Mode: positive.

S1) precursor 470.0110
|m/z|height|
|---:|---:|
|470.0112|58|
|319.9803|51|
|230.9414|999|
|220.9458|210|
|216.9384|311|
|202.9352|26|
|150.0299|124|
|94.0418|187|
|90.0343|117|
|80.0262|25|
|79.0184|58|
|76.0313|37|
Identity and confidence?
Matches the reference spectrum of Iodonitrotetrazolium. Formula C19H13IN5O2, ion [M]+, structure O=[N+]([O-])c1ccc(-[n+]2nc(-c3ccccc3)nn2-c2ccc(I)cc2)cc1. Regioisomers cannot be ruled out by MS2. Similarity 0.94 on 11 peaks. Retention time: 6.5 min.

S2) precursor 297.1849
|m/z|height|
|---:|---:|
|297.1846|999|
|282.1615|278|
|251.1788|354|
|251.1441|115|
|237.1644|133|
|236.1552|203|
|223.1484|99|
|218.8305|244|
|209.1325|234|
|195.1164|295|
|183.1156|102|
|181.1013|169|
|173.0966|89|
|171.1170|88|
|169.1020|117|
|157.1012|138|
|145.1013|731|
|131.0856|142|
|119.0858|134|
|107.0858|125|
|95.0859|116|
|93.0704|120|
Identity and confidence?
Ion formula C20H25O2+; adduct and structure open. Likely class: Prenol lipids. Confidence 1.00. Retention time: 7.3 min.
Peaks: m/z 93.0704 C7H9+; m/z 95.0859 C7H11+; m/z 107.0858 C8H11+; m/z 119.0858 C9H11+; m/z 131.0856 C10H11+; m/z 145.1013 C11H13+; m/z 157.1012 C12H13+; m/z 169.1020 C13H13+; m/z 171.1170 C13H15+; m/z 173.0966 C12H13O+; m/z 181.1013 C14H13+; m/z 195.1164 C15H15+; m/z 209.1325 C16H17+ loss of C4H8O2; m/z 223.1484 C17H19+ loss of C3H6O2; m/z 237.1644 C18H21+ loss of C2H4O2; m/z 251.1441 C18H19O+ loss of C2H6O; m/z 282.1615 C19H22O2+•; m/z 297.1846 C20H25O2+ (precursor)

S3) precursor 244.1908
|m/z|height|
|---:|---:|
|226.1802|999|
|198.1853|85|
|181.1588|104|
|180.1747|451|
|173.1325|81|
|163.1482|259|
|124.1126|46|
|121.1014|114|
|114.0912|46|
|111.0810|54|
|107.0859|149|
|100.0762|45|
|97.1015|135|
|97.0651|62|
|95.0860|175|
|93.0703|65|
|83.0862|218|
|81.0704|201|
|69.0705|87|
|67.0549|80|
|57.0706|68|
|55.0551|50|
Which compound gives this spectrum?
C13H26NO3+; most likely C13H25NO3 as [M+H]+. No structure assigned. Likely class: Fatty Acyls. Confidence 0.98. Retention time: 6.8 min.
Peaks: m/z 55.0551 C4H7+; m/z 57.0706 C4H9+; m/z 67.0549 C5H7+; m/z 69.0705 C5H9+; m/z 81.0704 C6H9+; m/z 83.0862 C6H11+; m/z 93.0703 C7H9+; m/z 95.0860 C7H11+; m/z 97.0651 C6H9O+; m/z 97.1015 C7H13+; m/z 100.0762 C5H10NO+; m/z 107.0859 C8H11+; m/z 111.0810 C7H11O+; m/z 114.0912 C6H12NO+; m/z 121.1014 C9H13+; m/z 124.1126 C8H14N+; m/z 163.1482 C12H19+ loss of CH7NO3; m/z 173.1325 C13H17+ loss of H9NO3; m/z 180.1747 C12H22N+ loss of CH2O2 + H2O; m/z 181.1588 C12H21O+ loss of CH5NO2; m/z 198.1853 C12H24NO+ loss of CH2O2; m/z 226.1802 C13H24NO2+ loss of H2O
Candidates for C13H25NO3 [M+H]+, with the chance of each: 13-amino-13-oxotridecanoic acid, NC(=O)CCCCCCCCCCCC(=O)O (in silico) 0.21; other 0.79

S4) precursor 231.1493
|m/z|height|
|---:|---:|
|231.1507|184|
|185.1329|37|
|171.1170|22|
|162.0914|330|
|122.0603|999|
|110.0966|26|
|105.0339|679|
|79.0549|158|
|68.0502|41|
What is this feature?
C14H19N2O+; most likely C14H18N2O as [M+H]+. No structure assigned. Confidence 0.96. Retention time: 6.9 min.
Peaks: m/z 68.0502 C4H6N+; m/z 79.0549 C6H7+; m/z 105.0339 C7H5O+; m/z 122.0603 C7H8NO+; m/z 162.0914 C10H12NO+ loss of C4H7N; m/z 231.1507 C14H19N2O+ (precursor)

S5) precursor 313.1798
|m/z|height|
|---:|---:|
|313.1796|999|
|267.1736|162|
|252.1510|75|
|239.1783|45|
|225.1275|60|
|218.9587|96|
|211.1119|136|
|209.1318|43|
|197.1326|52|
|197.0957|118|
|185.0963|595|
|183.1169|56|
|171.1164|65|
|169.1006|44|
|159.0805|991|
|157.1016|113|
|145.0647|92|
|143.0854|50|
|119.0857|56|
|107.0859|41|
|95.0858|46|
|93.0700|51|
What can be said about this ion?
C20H25O3+; most likely C20H24O3 as [M+H]+. No structure assigned. Confidence 0.80. Retention time: 7.4 min.
Peaks: m/z 93.0700 C7H9+; m/z 95.0858 C7H11+; m/z 107.0859 C8H11+; m/z 119.0857 C9H11+; m/z 143.0854 C11H11+; m/z 145.0647 C10H9O+; m/z 157.1016 C12H13+; m/z 159.0805 C11H11O+; m/z 171.1164 C13H15+; m/z 183.1169 C14H15+; m/z 185.0963 C13H13O+; m/z 197.0957 C14H13O+; m/z 197.1326 C15H17+; m/z 211.1119 C15H15O+; m/z 225.1275 C16H17O+ loss of C4H8O2; m/z 313.1796 C20H25O3+ (precursor)
Candidates, with the chance of each: C=C(C)c1ccc2c(c1)C(=O)CC1C(C)(C(=O)O)CCCC21C as [M+H]+ (in silico) 0.09; 15-Hydroxy-7-oxodehydroabietic acid, CC(C)(O)c1ccc2c(c1)C(=O)CC1C(C)(C(=O)O)CCCC21C as [M+H-H2O]+ 0.08; other 0.83

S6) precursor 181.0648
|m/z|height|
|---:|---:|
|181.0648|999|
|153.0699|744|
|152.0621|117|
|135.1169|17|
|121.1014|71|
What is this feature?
Ion formula C13H9O+; adduct and structure open. Confidence 1.00. Retention time: 7.3 min.
Peaks: m/z 152.0621 C12H8+•; m/z 153.0699 C12H9+ loss of CO; m/z 181.0648 C13H9O+ (precursor)
Candidates, with the chance of each: Fluorenone, O=C1c2ccccc2-c2ccccc21 as [M+H]+ 0.30; 2-phenylbenzoic acid, O=C(O)c1ccccc1-c1ccccc1 as [M+H-H2O]+ 0.03; other 0.67

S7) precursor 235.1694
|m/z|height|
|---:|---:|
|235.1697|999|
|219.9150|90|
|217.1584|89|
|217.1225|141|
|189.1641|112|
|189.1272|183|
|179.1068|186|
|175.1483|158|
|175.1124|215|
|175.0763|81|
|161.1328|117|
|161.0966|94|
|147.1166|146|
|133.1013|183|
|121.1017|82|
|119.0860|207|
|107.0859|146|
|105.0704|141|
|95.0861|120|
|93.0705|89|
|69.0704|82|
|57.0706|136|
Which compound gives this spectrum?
Ion formula C15H23O2+; adduct and structure open. Confidence 1.00. Retention time: 7.2 min.
Peaks: m/z 57.0706 C4H9+; m/z 69.0704 C5H9+; m/z 93.0705 C7H9+; m/z 95.0861 C7H11+; m/z 105.0704 C8H9+; m/z 107.0859 C8H11+; m/z 119.0860 C9H11+; m/z 121.1017 C9H13+; m/z 133.1013 C10H13+; m/z 147.1166 C11H15+ loss of C4H8O2; m/z 161.0966 C11H13O+ loss of C4H10O; m/z 161.1328 C12H17+ loss of C3H6O2; m/z 175.1124 C12H15O+ loss of C3H8O; m/z 175.1483 C13H19+ loss of C2H4O2; m/z 179.1068 C11H15O2+ loss of C4H8; m/z 189.1272 C13H17O+ loss of C2H6O; m/z 189.1641 C14H21+ loss of CH2O2; m/z 217.1584 C15H21O+ loss of H2O; m/z 235.1697 C15H23O2+ (precursor)

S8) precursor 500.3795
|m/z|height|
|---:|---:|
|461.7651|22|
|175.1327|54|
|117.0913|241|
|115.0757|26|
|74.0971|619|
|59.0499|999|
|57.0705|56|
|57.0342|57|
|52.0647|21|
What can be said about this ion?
Ion formula C24H54NO9+; adduct and structure open. Likely class: Organooxygen compounds. Confidence 0.97. Retention time: 7.0 min.
Peaks: m/z 57.0342 C3H5O+; m/z 57.0705 C4H9+; m/z 59.0499 C3H7O+; m/z 117.0913 C6H13O2+; m/z 175.1327 C9H19O3+

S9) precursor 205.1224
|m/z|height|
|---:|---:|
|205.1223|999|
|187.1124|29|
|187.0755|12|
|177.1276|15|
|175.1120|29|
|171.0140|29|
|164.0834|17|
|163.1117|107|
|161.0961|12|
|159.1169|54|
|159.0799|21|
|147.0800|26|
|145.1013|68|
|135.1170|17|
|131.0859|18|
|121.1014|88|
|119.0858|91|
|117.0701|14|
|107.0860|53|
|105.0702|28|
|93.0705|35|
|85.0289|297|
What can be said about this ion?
Ion formula C13H17O2+; adduct and structure open. Confidence 1.00. Retention time: 7.1 min.
Peaks: m/z 85.0289 C4H5O2+; m/z 93.0705 C7H9+; m/z 105.0702 C8H9+; m/z 107.0860 C8H11+ loss of C5H6O2; m/z 117.0701 C9H9+ loss of C4H8O2; m/z 119.0858 C9H11+ loss of C4H6O2; m/z 121.1014 C9H13+ loss of C4H4O2; m/z 131.0859 C10H11+ loss of C3H6O2; m/z 135.1170 C10H15+ loss of C3H2O2; m/z 145.1013 C11H13+ loss of C2H4O2; m/z 147.0800 C10H11O+ loss of C3H6O; m/z 159.0799 C11H11O+ loss of C2H6O; m/z 159.1169 C12H15+ loss of CH2O2; m/z 161.0961 C11H13O+ loss of C2H4O; m/z 163.1117 C11H15O+ loss of C2H2O; m/z 175.1120 C12H15O+ loss of CH2O; m/z 177.1276 C12H17O+ loss of CO; m/z 187.1124 C13H15O+ loss of H2O; m/z 205.1223 C13H17O2+ (precursor)

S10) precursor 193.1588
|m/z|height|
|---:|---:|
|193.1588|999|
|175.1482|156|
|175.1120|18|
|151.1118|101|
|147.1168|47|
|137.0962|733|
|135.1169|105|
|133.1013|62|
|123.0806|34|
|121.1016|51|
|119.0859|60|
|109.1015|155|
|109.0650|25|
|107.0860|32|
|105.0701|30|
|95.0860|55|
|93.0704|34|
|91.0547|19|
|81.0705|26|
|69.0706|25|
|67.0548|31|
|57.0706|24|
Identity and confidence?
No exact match. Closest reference: Cashmeran, CC1C(C)(C)C2=C(C(=O)CCC2)C1(C)C ([M+H]+ 207.1743), shifted by -14.0157 (-CH2). (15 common, 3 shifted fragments) So [M+H]+ of C13H20O. Suggests one CH2 fewer (demethylated form or lower homolog). The formula is firmer than the structure. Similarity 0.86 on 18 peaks. Retention time: 6.6 min.
Peaks: m/z 67.0548 C5H7+; m/z 69.0706 C5H9+; m/z 81.0705 C6H9+; m/z 91.0547 C7H7+; m/z 93.0704 C7H9+; m/z 95.0860 C7H11+ loss of C6H10O; m/z 105.0701 C8H9+ loss of C5H12O; m/z 107.0860 C8H11+ loss of C5H10O; m/z 109.0650 C7H9O+ loss of C6H12; m/z 109.1015 C8H13+ loss of C5H8O; m/z 119.0859 C9H11+ loss of C4H10O; m/z 121.1016 C9H13+ loss of C4H8O; m/z 123.0806 C8H11O+ loss of C5H10; m/z 133.1013 C10H13+ loss of C3H8O; m/z 135.1169 C10H15+ loss of C3H6O; m/z 137.0962 C9H13O+ loss of C4H8; m/z 147.1168 C11H15+ loss of C2H6O; m/z 151.1118 C10H15O+ loss of C3H6; m/z 175.1482 C13H19+ loss of H2O; m/z 193.1588 C13H21O+ (precursor)

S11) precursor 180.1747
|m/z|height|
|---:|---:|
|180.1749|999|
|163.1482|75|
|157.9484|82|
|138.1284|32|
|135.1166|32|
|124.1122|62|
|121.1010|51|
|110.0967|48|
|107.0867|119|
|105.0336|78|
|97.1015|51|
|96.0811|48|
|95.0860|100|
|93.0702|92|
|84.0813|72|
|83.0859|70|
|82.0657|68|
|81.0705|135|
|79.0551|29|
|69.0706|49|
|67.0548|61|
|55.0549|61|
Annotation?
Ion formula C12H22N+; adduct and structure open. Confidence 1.00. Retention time: 6.8 min.
Peaks: m/z 55.0549 C4H7+; m/z 67.0548 C5H7+; m/z 69.0706 C5H9+; m/z 79.0551 C6H7+; m/z 81.0705 C6H9+ loss of C6H13N; m/z 82.0657 C5H8N+ loss of C7H14; m/z 83.0859 C6H11+ loss of C6H11N; m/z 84.0813 C5H10N+ loss of C7H12; m/z 93.0702 C7H9+ loss of C5H13N; m/z 95.0860 C7H11+ loss of C5H11N; m/z 96.0811 C6H10N+ loss of C6H12; m/z 97.1015 C7H13+ loss of C5H9N; m/z 107.0867 C8H11+ loss of C4H11N; m/z 110.0967 C7H12N+ loss of C5H10; m/z 121.1010 C9H13+ loss of C3H9N; m/z 124.1122 C8H14N+ loss of C4H8; m/z 135.1166 C10H15+ loss of C2H7N; m/z 138.1284 C9H16N+ loss of C3H6; m/z 163.1482 C12H19+ loss of NH3; m/z 180.1749 C12H22N+ (precursor)

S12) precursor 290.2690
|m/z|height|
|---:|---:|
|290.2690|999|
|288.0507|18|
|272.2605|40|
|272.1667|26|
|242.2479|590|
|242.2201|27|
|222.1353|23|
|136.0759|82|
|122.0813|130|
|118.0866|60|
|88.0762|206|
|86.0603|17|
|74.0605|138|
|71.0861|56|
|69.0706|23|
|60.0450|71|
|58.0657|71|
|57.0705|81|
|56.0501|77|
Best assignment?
Ion formula C16H36NO3+; adduct and structure open. Likely class: Organonitrogen compounds. Confidence 0.99. Retention time: 7.1 min.
Peaks: m/z 56.0501 C3H6N+; m/z 57.0705 C4H9+; m/z 58.0657 C3H8N+; m/z 60.0450 C2H6NO+; m/z 71.0861 C5H11+; m/z 74.0605 C3H8NO+; m/z 88.0762 C4H10NO+; m/z 118.0866 C5H12NO2+; m/z 122.0813 C4H12NO3+; m/z 242.2479 C15H32NO+ loss of CH4O2; m/z 290.2690 C16H36NO3+ (precursor)

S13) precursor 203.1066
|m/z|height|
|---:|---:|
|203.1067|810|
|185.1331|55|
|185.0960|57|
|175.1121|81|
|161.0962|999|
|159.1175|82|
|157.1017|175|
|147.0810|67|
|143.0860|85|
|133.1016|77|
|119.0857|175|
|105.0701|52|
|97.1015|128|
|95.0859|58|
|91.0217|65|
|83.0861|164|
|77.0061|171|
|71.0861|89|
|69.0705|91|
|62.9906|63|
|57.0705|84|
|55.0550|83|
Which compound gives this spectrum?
Ion formula C13H15O2+; adduct and structure open. Confidence 1.00. Retention time: 7.3 min.
Peaks: m/z 55.0550 C4H7+; m/z 57.0705 C4H9+; m/z 69.0705 C5H9+; m/z 71.0861 C5H11+; m/z 83.0861 C6H11+; m/z 95.0859 C7H11+; m/z 105.0701 C8H9+ loss of C5H6O2; m/z 119.0857 C9H11+ loss of C4H4O2; m/z 133.1016 C10H13+ loss of C3H2O2; m/z 143.0860 C11H11+ loss of C2H4O2; m/z 147.0810 C10H11O+ loss of C3H4O; m/z 157.1017 C12H13+ loss of CH2O2; m/z 159.1175 C12H15+ loss of CO2; m/z 161.0962 C11H13O+ loss of C2H2O; m/z 175.1121 C12H15O+ loss of CO; m/z 185.0960 C13H13O+ loss of H2O; m/z 203.1067 C13H15O2+ (precursor)

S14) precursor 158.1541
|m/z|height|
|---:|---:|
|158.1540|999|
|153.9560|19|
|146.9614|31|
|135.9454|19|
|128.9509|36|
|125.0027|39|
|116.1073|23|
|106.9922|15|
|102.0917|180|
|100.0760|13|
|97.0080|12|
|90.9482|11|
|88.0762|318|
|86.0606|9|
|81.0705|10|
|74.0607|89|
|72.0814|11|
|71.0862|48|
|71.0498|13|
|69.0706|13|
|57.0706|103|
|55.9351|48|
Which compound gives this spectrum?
C9H20NO+; most likely C9H19NO as [M+H]+. No structure assigned. Confidence 0.99. Retention time: 7.2 min.
Peaks: m/z 57.0706 C4H9+; m/z 69.0706 C5H9+ loss of C4H11NO; m/z 71.0498 C4H7O+ loss of C5H13N; m/z 71.0862 C5H11+ loss of C4H9NO; m/z 74.0607 C3H8NO+ loss of C6H12; m/z 88.0762 C4H10NO+ loss of C5H10; m/z 100.0760 C5H10NO+ loss of C4H10; m/z 102.0917 C5H12NO+ loss of C4H8; m/z 116.1073 C6H14NO+ loss of C3H6; m/z 158.1540 C9H20NO+ (precursor)
Candidates for C9H19NO [M+H]+, with the chance of each: Nonanamide, CCCCCCCCC(N)=O 0.32; other 0.68

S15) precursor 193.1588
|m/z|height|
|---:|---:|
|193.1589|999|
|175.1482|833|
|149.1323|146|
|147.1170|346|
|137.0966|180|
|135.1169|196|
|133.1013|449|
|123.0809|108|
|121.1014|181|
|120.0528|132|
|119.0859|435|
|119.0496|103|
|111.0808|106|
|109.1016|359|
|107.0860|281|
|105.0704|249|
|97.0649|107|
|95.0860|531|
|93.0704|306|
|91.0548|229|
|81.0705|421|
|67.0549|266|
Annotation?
Ion formula C13H21O+; adduct and structure open. Possibly formed in the source. Confidence 1.00. Retention time: 7.5 min.
Peaks: m/z 67.0549 C5H7+; m/z 81.0705 C6H9+; m/z 91.0548 C7H7+; m/z 93.0704 C7H9+; m/z 95.0860 C7H11+ loss of C6H10O; m/z 97.0649 C6H9O+ loss of C7H12; m/z 105.0704 C8H9+ loss of C5H12O; m/z 107.0860 C8H11+ loss of C5H10O; m/z 109.1016 C8H13+ loss of C5H8O; m/z 111.0808 C7H11O+ loss of C6H10; m/z 119.0859 C9H11+ loss of C4H10O; m/z 121.1014 C9H13+ loss of C4H8O; m/z 123.0809 C8H11O+ loss of C5H10; m/z 133.1013 C10H13+ loss of C3H8O; m/z 135.1169 C10H15+ loss of C3H6O; m/z 137.0966 C9H13O+ loss of C4H8; m/z 147.1170 C11H15+ loss of C2H6O; m/z 149.1323 C11H17+ loss of C2H4O; m/z 175.1482 C13H19+ loss of H2O; m/z 193.1589 C13H21O+ (precursor)

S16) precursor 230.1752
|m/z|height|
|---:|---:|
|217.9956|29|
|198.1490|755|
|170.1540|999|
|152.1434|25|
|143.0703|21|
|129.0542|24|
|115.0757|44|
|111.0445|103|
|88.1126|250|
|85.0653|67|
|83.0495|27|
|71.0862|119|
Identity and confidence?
C12H24NO3+; most likely C12H23NO3 as [M+H]+. No structure assigned. Confidence 1.00. Retention time: 6.4 min.
Peaks: m/z 71.0862 C5H11+; m/z 85.0653 C5H9O+; m/z 88.1126 C5H14N+; m/z 111.0445 C6H7O2+; m/z 115.0757 C6H11O2+; m/z 170.1540 C10H20NO+ loss of C2H4O2; m/z 198.1490 C11H20NO2+ loss of CH4O

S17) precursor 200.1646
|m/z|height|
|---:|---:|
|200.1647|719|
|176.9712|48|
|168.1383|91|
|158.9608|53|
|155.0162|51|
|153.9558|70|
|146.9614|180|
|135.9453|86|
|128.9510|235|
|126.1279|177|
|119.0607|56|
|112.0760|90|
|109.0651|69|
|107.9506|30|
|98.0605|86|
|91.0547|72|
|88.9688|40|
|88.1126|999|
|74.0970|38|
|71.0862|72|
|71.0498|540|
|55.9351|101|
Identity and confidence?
C11H22NO2+; most likely C11H21NO2 as [M+H]+. No structure assigned. Confidence 0.90. Retention time: 6.5 min.
Peaks: m/z 71.0498 C4H7O+; m/z 71.0862 C5H11+; m/z 88.1126 C5H14N+; m/z 91.0547 C7H7+; m/z 98.0605 C5H8NO+; m/z 109.0651 C7H9O+ loss of C4H13NO; m/z 112.0760 C6H10NO+ loss of C5H12O; m/z 126.1279 C8H16N+ loss of C3H6O2; m/z 168.1383 C10H18NO+ loss of CH4O; m/z 200.1647 C11H22NO2+ (precursor)

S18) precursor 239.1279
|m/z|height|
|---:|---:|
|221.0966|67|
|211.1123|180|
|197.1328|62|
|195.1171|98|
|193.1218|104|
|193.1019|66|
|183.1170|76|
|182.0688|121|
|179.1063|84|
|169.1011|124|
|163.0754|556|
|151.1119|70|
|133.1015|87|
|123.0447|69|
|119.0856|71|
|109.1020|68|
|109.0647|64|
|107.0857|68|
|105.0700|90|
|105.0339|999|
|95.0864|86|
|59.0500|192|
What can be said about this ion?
C13H19O4+; most likely C13H18O4 as [M+H]+. No structure assigned. Likely class: Benzene and substituted derivatives. Confidence 0.95. Retention time: 6.6 min.
Peaks: m/z 59.0500 C3H7O+; m/z 95.0864 C7H11+; m/z 105.0339 C7H5O+; m/z 105.0700 C8H9+; m/z 107.0857 C8H11+; m/z 109.0647 C7H9O+; m/z 109.1020 C8H13+; m/z 119.0856 C9H11+; m/z 123.0447 C7H7O2+; m/z 133.1015 C10H13+; m/z 151.1119 C10H15O+ loss of C3H4O3; m/z 163.0754 C10H11O2+ loss of C3H8O2; m/z 179.1063 C11H15O2+ loss of C2H4O2; m/z 193.1218 C12H17O2+ loss of CH2O2

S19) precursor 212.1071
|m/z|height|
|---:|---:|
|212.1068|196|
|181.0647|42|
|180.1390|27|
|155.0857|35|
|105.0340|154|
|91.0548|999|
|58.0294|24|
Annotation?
Ion formula C14H14NO+; adduct and structure open. Confidence 1.00. Retention time: 7.1 min.
Peaks: m/z 91.0548 C7H7+; m/z 105.0340 C7H5O+; m/z 181.0647 C13H9O+ loss of CH5N; m/z 212.1068 C14H14NO+ (precursor)

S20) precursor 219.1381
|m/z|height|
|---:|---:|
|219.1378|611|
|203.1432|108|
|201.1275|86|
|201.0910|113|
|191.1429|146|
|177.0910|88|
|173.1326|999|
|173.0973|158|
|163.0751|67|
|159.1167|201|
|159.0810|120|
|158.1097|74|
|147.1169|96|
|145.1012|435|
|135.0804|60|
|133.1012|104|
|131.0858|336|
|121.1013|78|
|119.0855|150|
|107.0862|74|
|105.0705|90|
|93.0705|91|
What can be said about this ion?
Ion formula C14H19O2+; adduct and structure open. Confidence 1.00. Retention time: 7.1 min.
Peaks: m/z 93.0705 C7H9+; m/z 105.0705 C8H9+; m/z 107.0862 C8H11+; m/z 119.0855 C9H11+; m/z 121.1013 C9H13+ loss of C5H6O2; m/z 131.0858 C10H11+ loss of C4H8O2; m/z 133.1012 C10H13+ loss of C4H6O2; m/z 135.0804 C9H11O+ loss of C5H8O; m/z 145.1012 C11H13+ loss of C3H6O2; m/z 147.1169 C11H15+ loss of C3H4O2; m/z 159.0810 C11H11O+ loss of C3H8O; m/z 159.1167 C12H15+ loss of C2H4O2; m/z 163.0751 C10H11O2+ loss of C4H8; m/z 173.0973 C12H13O+ loss of C2H6O; m/z 173.1326 C13H17+ loss of CH2O2; m/z 177.0910 C11H13O2+ loss of C3H6; m/z 191.1429 C13H19O+ loss of CO; m/z 201.1275 C14H17O+ loss of H2O; m/z 219.1378 C14H19O2+ (precursor)

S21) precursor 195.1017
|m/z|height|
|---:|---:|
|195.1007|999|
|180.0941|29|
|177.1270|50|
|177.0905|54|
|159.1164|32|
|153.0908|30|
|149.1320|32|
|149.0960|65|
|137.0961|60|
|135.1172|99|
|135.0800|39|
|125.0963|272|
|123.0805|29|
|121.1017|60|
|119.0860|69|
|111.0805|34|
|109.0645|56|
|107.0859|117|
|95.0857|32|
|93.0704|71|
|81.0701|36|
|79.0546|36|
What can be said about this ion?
Ion formula C11H15O3+; adduct and structure open. Confidence 1.00. Retention time: 6.4 min.
Peaks: m/z 79.0546 C6H7+; m/z 81.0701 C6H9+; m/z 93.0704 C7H9+; m/z 95.0857 C7H11+; m/z 107.0859 C8H11+ loss of C3H4O3; m/z 109.0645 C7H9O+ loss of C4H6O2; m/z 111.0805 C7H11O+ loss of C4H4O2; m/z 119.0860 C9H11+ loss of C2H4O3; m/z 121.1017 C9H13+ loss of C2H2O3; m/z 123.0805 C8H11O+ loss of C3H4O2; m/z 125.0963 C8H13O+ loss of C3H2O2; m/z 135.0800 C9H11O+ loss of C2H4O2; m/z 137.0961 C9H13O+ loss of C2H2O2; m/z 149.0960 C10H13O+ loss of CH2O2; m/z 153.0908 C9H13O2+ loss of C2H2O; m/z 195.1007 C11H15O3+ (precursor)

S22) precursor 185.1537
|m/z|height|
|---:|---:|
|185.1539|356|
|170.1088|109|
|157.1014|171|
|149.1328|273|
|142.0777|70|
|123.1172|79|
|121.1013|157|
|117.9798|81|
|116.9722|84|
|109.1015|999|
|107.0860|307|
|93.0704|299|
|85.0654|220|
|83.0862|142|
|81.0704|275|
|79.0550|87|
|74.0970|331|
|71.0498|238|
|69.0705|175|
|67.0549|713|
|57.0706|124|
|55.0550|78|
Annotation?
C11H21O2+; most likely C11H20O2 as [M+H]+. No structure assigned. Confidence 0.92. Retention time: 6.8 min.
Peaks: m/z 55.0550 C4H7+; m/z 57.0706 C4H9+; m/z 67.0549 C5H7+; m/z 69.0705 C5H9+; m/z 71.0498 C4H7O+; m/z 79.0550 C6H7+; m/z 81.0704 C6H9+; m/z 83.0862 C6H11+; m/z 85.0654 C5H9O+; m/z 93.0704 C7H9+ loss of C4H12O2; m/z 107.0860 C8H11+ loss of C3H10O2; m/z 109.1015 C8H13+ loss of C3H8O2; m/z 121.1013 C9H13+ loss of C2H8O2; m/z 123.1172 C9H15+ loss of C2H6O2; m/z 149.1328 C11H17+ loss of 2 H2O; m/z 185.1539 C11H21O2+ (precursor)

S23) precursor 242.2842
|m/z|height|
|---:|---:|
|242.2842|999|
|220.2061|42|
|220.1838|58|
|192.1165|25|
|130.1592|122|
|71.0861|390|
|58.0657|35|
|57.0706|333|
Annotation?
Ion formula C16H36N+; adduct and structure open. Confidence 1.00. Retention time: 7.4 min.
Peaks: m/z 57.0706 C4H9+; m/z 58.0657 C3H8N+; m/z 71.0861 C5H11+; m/z 130.1592 C8H20N+; m/z 242.2842 C16H36N+ (precursor)

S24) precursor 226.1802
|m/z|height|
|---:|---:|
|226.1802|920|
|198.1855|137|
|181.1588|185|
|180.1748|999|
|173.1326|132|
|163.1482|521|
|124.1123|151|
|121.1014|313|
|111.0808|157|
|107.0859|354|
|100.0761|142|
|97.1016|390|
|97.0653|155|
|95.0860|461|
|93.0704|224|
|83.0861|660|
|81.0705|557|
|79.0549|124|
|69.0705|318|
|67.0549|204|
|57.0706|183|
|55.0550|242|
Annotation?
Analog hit: FA 13:1;O2 | [M+H-H2O]+ | delta -0.9840 | +HN -O. 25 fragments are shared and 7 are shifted. That gives C13H24NO2+. Suggests O replaced by NH (such as acid to amide). The formula is firmer than the structure. Retention time: 6.8 min.
Peaks: m/z 55.0550 C4H7+; m/z 57.0706 C4H9+; m/z 67.0549 C5H7+; m/z 69.0705 C5H9+; m/z 79.0549 C6H7+; m/z 81.0705 C6H9+; m/z 83.0861 C6H11+; m/z 93.0704 C7H9+; m/z 95.0860 C7H11+; m/z 97.0653 C6H9O+; m/z 97.1016 C7H13+; m/z 100.0761 C5H10NO+; m/z 107.0859 C8H11+; m/z 111.0808 C7H11O+; m/z 121.1014 C9H13+; m/z 124.1123 C8H14N+; m/z 163.1482 C12H19+ loss of CH5NO2; m/z 180.1748 C12H22N+ loss of CH2O2; m/z 181.1588 C12H21O+ loss of CH3NO; m/z 226.1802 C13H24NO2+ (precursor)

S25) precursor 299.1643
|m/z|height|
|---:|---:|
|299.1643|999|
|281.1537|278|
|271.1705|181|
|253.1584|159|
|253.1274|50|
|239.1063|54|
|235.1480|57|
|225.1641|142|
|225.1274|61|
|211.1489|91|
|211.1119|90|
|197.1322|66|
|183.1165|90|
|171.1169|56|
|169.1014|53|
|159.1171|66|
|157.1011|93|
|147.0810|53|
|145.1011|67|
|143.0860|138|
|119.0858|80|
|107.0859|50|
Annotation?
Ion formula C19H23O3+; adduct and structure open. Confidence 1.00. Retention time: 7.2 min.
Peaks: m/z 107.0859 C8H11+; m/z 119.0858 C9H11+; m/z 143.0860 C11H11+; m/z 145.1011 C11H13+; m/z 147.0810 C10H11O+; m/z 157.1011 C12H13+; m/z 159.1171 C12H15+; m/z 169.1014 C13H13+; m/z 171.1169 C13H15+; m/z 183.1165 C14H15+; m/z 197.1322 C15H17+; m/z 211.1119 C15H15O+ loss of C4H8O2; m/z 211.1489 C16H19+ loss of C3H4O3; m/z 225.1274 C16H17O+ loss of C3H6O2; m/z 225.1641 C17H21+ loss of C2H2O3; m/z 235.1480 C18H19+ loss of CH2O2 + H2O; m/z 239.1063 C16H15O2+ loss of C3H8O; m/z 253.1584 C18H21O+ loss of CH2O2; m/z 271.1705 C18H23O2+ loss of CO; m/z 281.1537 C19H21O2+ loss of H2O; m/z 299.1643 C19H23O3+ (precursor)

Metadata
Source given for the study: environmental samples
Mass spectrometer: Q Exactive HF
Preparation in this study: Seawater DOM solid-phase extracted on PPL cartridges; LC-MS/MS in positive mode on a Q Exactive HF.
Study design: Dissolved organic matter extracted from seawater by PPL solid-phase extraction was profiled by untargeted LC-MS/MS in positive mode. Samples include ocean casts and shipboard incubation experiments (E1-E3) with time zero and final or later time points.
Method: LC-MS/MS positive mode, Q Exactive HF
Material: seawater dissolved organic matter
Extract: PPL solid-phase extraction
Setting: incubation experiment E1
Project: LC-MS/MS based non-targeted metabolomics from PPL solid-phase-extracted DOM from EXPORTS
Keywords: DOM, LC-MS/MS
Repository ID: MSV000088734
